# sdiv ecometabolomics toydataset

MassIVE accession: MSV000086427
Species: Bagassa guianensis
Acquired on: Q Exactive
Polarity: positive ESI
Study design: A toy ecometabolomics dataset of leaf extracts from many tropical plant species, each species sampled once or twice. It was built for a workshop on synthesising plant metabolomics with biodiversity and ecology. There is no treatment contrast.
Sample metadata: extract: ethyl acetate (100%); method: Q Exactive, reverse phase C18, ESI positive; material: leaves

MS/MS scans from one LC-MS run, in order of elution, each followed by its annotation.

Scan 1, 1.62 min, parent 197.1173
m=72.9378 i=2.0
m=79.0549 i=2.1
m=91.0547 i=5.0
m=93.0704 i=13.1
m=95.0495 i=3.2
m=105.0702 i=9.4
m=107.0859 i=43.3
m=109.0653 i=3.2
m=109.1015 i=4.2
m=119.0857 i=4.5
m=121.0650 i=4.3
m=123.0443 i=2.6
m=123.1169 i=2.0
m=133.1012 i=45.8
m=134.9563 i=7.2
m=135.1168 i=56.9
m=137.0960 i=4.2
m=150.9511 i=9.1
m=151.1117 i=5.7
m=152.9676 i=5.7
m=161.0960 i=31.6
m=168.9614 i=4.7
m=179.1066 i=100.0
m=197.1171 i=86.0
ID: Neutral formula C11H16O3 ([M+H]+); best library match Loliolide, SMILES CC1(C)CC(O)CC2(C)OC(=O)C=C12. Regioisomers cannot be ruled out by MS2.
Annotated peaks: 79.0549 C6H7+ | 91.0547 C7H7+ | 93.0704 C7H9+ | 95.0495 C6H7O+ | 105.0702 C8H9+ (C3H8O3 lost) | 107.0859 C8H11+ (C3H6O3 lost) | 109.0653 C7H9O+ (C4H8O2 lost) | 109.1015 C8H13+ (C3H4O3 lost) | 119.0857 C9H11+ (C2H6O3 lost) | 121.0650 C8H9O+ (C3H8O2 lost) | 123.0443 C7H7O2+ (C4H10O lost) | 123.1169 C9H15+ (C2H2O3 lost) | 133.1012 C10H13+ (CH2O2 + H2O lost) | 135.1168 C10H15+ (CH2O3 lost) | 137.0960 C9H13O+ (C2H4O2 lost) | 151.1117 C10H15O+ (CH2O2 lost) | 161.0960 C11H13O+ (2 H2O lost) | 179.1066 C11H15O2+ (H2O lost) | 197.1171 precursor

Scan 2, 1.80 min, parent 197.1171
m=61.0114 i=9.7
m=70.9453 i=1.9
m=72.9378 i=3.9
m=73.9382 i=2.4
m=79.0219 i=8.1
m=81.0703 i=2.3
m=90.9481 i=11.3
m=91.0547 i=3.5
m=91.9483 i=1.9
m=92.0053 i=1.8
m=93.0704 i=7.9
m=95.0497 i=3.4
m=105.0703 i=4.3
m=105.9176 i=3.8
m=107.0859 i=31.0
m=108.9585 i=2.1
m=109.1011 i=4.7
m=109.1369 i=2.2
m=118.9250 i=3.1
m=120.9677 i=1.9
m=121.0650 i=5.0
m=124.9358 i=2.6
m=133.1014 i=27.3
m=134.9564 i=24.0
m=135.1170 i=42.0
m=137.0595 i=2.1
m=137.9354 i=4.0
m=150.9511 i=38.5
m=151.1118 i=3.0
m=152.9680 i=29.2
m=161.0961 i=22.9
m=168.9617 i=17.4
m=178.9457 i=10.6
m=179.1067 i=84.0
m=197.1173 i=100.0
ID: C11H17O3+; most likely C11H16O3 as [M+H]+. No structure assigned.
Chance of each structure for C11H16O3 [M+H]+: Loliolide, CC1(C)CC(O)CC2(C)OC(=O)C=C12 47% | Pestalafuranone G, CC=CC1=C(CCC(C)O)COC1=O 5% | CC1C=C(CO)C2(C)COC(=O)C12C 3% | not listed 45%
Annotated peaks: 91.0547 C7H7+ | 93.0704 C7H9+ | 105.0703 C8H9+ (C3H8O3 lost) | 107.0859 C8H11+ (C3H6O3 lost) | 109.1011 C8H13+ (C3H4O3 lost) | 121.0650 C8H9O+ (C3H8O2 lost) | 133.1014 C10H13+ (CH2O2 + H2O lost) | 135.1170 C10H15+ (CH2O3 lost) | 161.0961 C11H13O+ (2 H2O lost) | 179.1067 C11H15O2+ (H2O lost) | 197.1173 precursor

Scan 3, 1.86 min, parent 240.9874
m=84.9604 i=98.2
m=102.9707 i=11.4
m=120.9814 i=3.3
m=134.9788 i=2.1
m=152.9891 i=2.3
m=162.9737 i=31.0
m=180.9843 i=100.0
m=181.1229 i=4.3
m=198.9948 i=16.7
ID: Not annotated.

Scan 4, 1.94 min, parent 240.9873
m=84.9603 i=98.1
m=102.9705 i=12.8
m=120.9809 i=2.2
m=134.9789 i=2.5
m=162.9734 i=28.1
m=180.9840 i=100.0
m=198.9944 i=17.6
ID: Unassigned.

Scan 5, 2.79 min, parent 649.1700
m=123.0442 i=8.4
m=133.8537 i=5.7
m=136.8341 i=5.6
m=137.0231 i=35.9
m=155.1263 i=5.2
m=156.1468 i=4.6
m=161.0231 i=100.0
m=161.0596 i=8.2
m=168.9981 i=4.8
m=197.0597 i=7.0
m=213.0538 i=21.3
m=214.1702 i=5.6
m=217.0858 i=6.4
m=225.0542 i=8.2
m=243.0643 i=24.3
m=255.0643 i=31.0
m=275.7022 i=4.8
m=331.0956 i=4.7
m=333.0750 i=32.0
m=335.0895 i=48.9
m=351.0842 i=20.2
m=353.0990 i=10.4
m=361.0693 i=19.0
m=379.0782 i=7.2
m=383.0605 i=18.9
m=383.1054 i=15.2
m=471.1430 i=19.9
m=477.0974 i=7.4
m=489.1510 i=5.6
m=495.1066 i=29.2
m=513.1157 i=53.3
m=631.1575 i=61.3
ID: Not annotated.

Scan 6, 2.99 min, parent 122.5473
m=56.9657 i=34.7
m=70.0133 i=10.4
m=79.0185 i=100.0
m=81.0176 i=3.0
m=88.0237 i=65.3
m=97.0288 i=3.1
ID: No confident match or formula.

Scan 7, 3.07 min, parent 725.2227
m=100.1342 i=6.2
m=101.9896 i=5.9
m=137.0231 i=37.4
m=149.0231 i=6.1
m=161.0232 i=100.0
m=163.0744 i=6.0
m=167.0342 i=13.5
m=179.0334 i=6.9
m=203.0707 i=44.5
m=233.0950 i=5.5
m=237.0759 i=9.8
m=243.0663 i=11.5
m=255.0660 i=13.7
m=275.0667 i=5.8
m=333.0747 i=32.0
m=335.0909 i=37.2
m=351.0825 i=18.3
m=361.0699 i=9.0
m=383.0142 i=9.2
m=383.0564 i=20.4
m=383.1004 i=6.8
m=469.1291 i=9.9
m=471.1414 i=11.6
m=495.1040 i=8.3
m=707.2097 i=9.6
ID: No confident match or formula.

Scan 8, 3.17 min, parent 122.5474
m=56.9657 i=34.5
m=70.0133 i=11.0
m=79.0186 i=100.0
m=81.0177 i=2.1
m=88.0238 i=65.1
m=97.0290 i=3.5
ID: Unassigned.

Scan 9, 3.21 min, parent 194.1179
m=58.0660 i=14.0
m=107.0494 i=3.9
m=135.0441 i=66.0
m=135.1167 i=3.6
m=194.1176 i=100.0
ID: C11H16NO2+; most likely C11H16NO2 as [M]+. No structure assigned.
Chance of each structure for C11H16NO2 [M]+: (4-carboxyphenyl)methyl-trimethylazanium, C[N+](C)(C)Cc1ccc(C(=O)O)cc1 57% | (3-carboxyphenyl)methyl-trimethylazanium, C[N+](C)(C)Cc1cccc(C(=O)O)c1 6% | not listed 37%
Annotated peaks: 58.0660 C3H8N+ | 107.0494 C7H7O+ (C4H9NO lost) | 135.0441 C8H7O2+ (C3H9N lost) | 135.1167 C10H15+ (CHNO2 lost) | 194.1176 precursor

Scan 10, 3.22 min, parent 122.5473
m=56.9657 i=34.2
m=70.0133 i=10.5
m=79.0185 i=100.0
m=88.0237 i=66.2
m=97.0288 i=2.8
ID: Not annotated.

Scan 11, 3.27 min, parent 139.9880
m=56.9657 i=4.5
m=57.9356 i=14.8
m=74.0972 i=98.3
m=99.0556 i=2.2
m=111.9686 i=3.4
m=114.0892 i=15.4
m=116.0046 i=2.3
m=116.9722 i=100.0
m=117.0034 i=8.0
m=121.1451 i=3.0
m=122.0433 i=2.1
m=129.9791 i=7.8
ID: No confident match or formula.

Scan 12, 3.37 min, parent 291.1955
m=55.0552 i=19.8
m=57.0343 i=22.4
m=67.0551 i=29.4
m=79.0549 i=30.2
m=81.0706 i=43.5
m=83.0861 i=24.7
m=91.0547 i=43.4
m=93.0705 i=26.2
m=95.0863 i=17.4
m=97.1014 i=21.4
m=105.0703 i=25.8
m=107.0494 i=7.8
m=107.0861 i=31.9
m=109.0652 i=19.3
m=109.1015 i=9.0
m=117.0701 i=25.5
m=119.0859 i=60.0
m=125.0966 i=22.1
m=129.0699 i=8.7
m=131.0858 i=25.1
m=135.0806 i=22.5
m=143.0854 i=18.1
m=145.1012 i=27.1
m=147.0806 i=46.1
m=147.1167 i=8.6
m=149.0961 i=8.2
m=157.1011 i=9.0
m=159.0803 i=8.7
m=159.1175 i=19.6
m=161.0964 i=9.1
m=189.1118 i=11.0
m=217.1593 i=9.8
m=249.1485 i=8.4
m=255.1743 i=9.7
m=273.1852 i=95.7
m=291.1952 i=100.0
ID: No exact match. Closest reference: FA 18:2;O3 ([M+H-2H2O]+ 293.2111), shifted by -2.0157 (-H2). That gives C18H27O3+. Treat the relationship as a lead only.
Annotated peaks: 55.0552 C4H7+ | 67.0551 C5H7+ | 79.0549 C6H7+ | 81.0706 C6H9+ | 83.0861 C6H11+ | 91.0547 C7H7+ | 93.0705 C7H9+ | 95.0863 C7H11+ | 97.1014 C7H13+ | 105.0703 C8H9+ | 107.0494 C7H7O+ | 107.0861 C8H11+ | 109.0652 C7H9O+ | 109.1015 C8H13+ | 117.0701 C9H9+ | 119.0859 C9H11+ | 125.0966 C8H13O+ | 129.0699 C10H9+ | 131.0858 C10H11+ | 135.0806 C9H11O+ | 143.0854 C11H11+ | 145.1012 C11H13+ | 147.0806 C10H11O+ | 147.1167 C11H15+ | 149.0961 C10H13O+ | 157.1011 C12H13+ | 159.1175 C12H15+ | 161.0964 C11H13O+ | 255.1743 C18H23O+ (2 H2O lost) | 273.1852 C18H25O2+ (H2O lost) | 291.1952 precursor

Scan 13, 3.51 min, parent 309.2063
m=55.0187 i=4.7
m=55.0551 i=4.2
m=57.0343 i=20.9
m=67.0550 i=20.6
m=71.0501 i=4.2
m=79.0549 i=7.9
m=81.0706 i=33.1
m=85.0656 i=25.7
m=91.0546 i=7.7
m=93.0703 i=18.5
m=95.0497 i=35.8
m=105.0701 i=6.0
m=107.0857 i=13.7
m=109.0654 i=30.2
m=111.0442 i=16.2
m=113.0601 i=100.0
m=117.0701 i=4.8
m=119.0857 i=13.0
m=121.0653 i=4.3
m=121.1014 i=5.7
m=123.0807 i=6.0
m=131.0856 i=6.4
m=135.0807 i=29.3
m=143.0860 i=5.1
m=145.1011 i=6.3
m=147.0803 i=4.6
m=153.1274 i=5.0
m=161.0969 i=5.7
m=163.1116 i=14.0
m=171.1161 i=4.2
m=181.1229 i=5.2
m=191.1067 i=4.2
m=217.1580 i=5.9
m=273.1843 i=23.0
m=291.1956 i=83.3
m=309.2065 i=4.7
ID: Composition C18H29O4+; not identified further.
Chance of each structure for C18H28O4 [M+H]+: 9-L1-PhytoP (LMFA02030005), CCC1=C(C=CC(O)CCCCCCCC(=O)O)CCC1=O 11% | not listed 89%
Annotated peaks: 55.0187 C3H3O+ | 55.0551 C4H7+ | 57.0343 C3H5O+ | 67.0550 C5H7+ | 71.0501 C4H7O+ | 79.0549 C6H7+ | 81.0706 C6H9+ | 85.0656 C5H9O+ | 91.0546 C7H7+ | 93.0703 C7H9+ | 95.0497 C6H7O+ | 105.0701 C8H9+ | 107.0857 C8H11+ | 109.0654 C7H9O+ | 111.0442 C6H7O2+ | 113.0601 C6H9O2+ | 117.0701 C9H9+ | 119.0857 C9H11+ | 121.0653 C8H9O+ | 121.1014 C9H13+ | 123.0807 C8H11O+ | 131.0856 C10H11+ | 135.0807 C9H11O+ | 143.0860 C11H11+ | 145.1011 C11H13+ | 147.0803 C10H11O+ | 153.1274 C10H17O+ | 161.0969 C11H13O+ | 163.1116 C11H15O+ | 181.1229 C11H17O2+ | 191.1067 C12H15O2+ | 291.1956 C18H27O3+ (H2O lost) | 309.2065 precursor

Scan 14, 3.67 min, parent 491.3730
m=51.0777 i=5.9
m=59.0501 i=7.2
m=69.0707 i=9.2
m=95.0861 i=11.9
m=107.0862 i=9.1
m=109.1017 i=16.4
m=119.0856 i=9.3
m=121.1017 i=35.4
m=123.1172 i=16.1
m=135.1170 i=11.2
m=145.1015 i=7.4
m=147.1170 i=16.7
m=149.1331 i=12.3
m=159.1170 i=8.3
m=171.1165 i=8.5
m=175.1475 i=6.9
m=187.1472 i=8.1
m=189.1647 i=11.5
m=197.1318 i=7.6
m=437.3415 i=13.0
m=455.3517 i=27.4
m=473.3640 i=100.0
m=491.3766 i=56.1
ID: Composition C30H51O5+; not identified further.
Annotated peaks: 59.0501 C3H7O+ | 69.0707 C5H9+ | 95.0861 C7H11+ | 107.0862 C8H11+ | 109.1017 C8H13+ | 119.0856 C9H11+ | 121.1017 C9H13+ | 123.1172 C9H15+ | 135.1170 C10H15+ | 145.1015 C11H13+ | 147.1170 C11H15+ | 149.1331 C11H17+ | 159.1170 C12H15+ | 189.1647 C14H21+ | 437.3415 C30H45O2+ (3 H2O lost) | 473.3640 C30H49O4+ (H2O lost) | 491.3766 precursor

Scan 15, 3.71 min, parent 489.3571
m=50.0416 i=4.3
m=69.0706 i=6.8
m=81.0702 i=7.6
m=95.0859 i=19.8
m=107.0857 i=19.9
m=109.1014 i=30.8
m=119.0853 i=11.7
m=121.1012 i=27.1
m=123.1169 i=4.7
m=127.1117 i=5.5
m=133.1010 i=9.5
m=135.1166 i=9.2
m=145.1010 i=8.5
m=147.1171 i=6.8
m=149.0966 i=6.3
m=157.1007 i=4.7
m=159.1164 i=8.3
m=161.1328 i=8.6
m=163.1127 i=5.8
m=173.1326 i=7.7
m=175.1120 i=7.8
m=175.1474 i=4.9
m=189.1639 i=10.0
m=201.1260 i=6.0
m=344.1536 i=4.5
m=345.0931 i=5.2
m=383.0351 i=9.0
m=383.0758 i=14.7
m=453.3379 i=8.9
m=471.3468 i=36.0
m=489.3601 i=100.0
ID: Composition C30H49O5+; not identified further.
Annotated peaks: 69.0706 C5H9+ | 81.0702 C6H9+ | 95.0859 C7H11+ | 107.0857 C8H11+ | 109.1014 C8H13+ | 119.0853 C9H11+ | 121.1012 C9H13+ | 123.1169 C9H15+ | 127.1117 C8H15O+ | 133.1010 C10H13+ | 135.1166 C10H15+ | 145.1010 C11H13+ | 147.1171 C11H15+ | 149.0966 C10H13O+ | 161.1328 C12H17+ | 163.1127 C11H15O+ | 173.1326 C13H17+ | 175.1120 C12H15O+ | 189.1639 C14H21+ | 453.3379 C30H45O3+ (2 H2O lost) | 471.3468 C30H47O4+ (H2O lost) | 489.3601 precursor

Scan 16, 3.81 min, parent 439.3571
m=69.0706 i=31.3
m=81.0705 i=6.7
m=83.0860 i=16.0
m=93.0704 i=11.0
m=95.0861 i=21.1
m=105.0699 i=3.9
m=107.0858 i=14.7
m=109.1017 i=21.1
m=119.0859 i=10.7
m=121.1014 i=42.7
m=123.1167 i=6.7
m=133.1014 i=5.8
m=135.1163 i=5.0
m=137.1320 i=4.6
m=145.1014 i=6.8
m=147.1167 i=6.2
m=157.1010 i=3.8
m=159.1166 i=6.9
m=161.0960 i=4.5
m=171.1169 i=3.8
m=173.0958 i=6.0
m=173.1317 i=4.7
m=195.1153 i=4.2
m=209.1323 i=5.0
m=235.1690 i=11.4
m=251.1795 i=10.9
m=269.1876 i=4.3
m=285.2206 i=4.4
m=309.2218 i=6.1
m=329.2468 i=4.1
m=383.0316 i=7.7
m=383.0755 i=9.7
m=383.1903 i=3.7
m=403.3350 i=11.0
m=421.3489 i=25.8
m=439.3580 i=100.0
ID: Composition C30H47O2+; not identified further.
Annotated peaks: 69.0706 C5H9+ | 81.0705 C6H9+ | 83.0860 C6H11+ | 93.0704 C7H9+ | 95.0861 C7H11+ | 105.0699 C8H9+ | 107.0858 C8H11+ | 109.1017 C8H13+ | 119.0859 C9H11+ | 121.1014 C9H13+ | 123.1167 C9H15+ | 133.1014 C10H13+ | 145.1014 C11H13+ | 147.1167 C11H15+ | 157.1010 C12H13+ | 159.1166 C12H15+ | 161.0960 C11H13O+ | 171.1169 C13H15+ | 173.0958 C12H13O+ | 251.1795 C19H23+ | 309.2218 C22H29O+ | 421.3489 C30H45O+ (H2O lost) | 439.3580 precursor

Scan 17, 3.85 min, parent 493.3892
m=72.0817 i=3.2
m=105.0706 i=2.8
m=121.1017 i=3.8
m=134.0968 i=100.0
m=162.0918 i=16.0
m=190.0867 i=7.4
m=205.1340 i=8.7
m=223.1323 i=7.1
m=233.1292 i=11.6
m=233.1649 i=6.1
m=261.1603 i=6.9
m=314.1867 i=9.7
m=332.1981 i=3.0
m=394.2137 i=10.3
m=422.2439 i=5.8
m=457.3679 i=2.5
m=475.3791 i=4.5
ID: Not annotated.

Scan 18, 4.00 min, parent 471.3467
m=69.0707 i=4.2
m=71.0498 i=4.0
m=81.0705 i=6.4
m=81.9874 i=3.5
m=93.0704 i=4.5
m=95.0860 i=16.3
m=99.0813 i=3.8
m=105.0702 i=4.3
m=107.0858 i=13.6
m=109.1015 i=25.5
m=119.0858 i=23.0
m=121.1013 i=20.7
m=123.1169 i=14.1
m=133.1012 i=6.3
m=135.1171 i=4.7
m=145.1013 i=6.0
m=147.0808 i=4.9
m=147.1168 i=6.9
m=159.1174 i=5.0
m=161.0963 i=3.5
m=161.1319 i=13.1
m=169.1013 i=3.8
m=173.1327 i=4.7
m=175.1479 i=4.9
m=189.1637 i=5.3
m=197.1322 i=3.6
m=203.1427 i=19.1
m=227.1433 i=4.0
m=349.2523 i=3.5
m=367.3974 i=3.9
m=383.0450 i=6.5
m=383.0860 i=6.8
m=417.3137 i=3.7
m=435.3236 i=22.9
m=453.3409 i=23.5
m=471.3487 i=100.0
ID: Composition C30H47O4+; not identified further.
Annotated peaks: 69.0707 C5H9+ | 71.0498 C4H7O+ | 81.0705 C6H9+ | 93.0704 C7H9+ | 95.0860 C7H11+ | 99.0813 C6H11O+ | 105.0702 C8H9+ | 107.0858 C8H11+ | 109.1015 C8H13+ | 119.0858 C9H11+ | 121.1013 C9H13+ | 123.1169 C9H15+ | 133.1012 C10H13+ | 135.1171 C10H15+ | 145.1013 C11H13+ | 147.0808 C10H11O+ | 147.1168 C11H15+ | 159.1174 C12H15+ | 161.0963 C11H13O+ | 169.1013 C13H13+ | 173.1327 C13H17+ | 175.1479 C13H19+ | 189.1637 C14H21+ | 227.1433 C16H19O+ | 471.3487 precursor
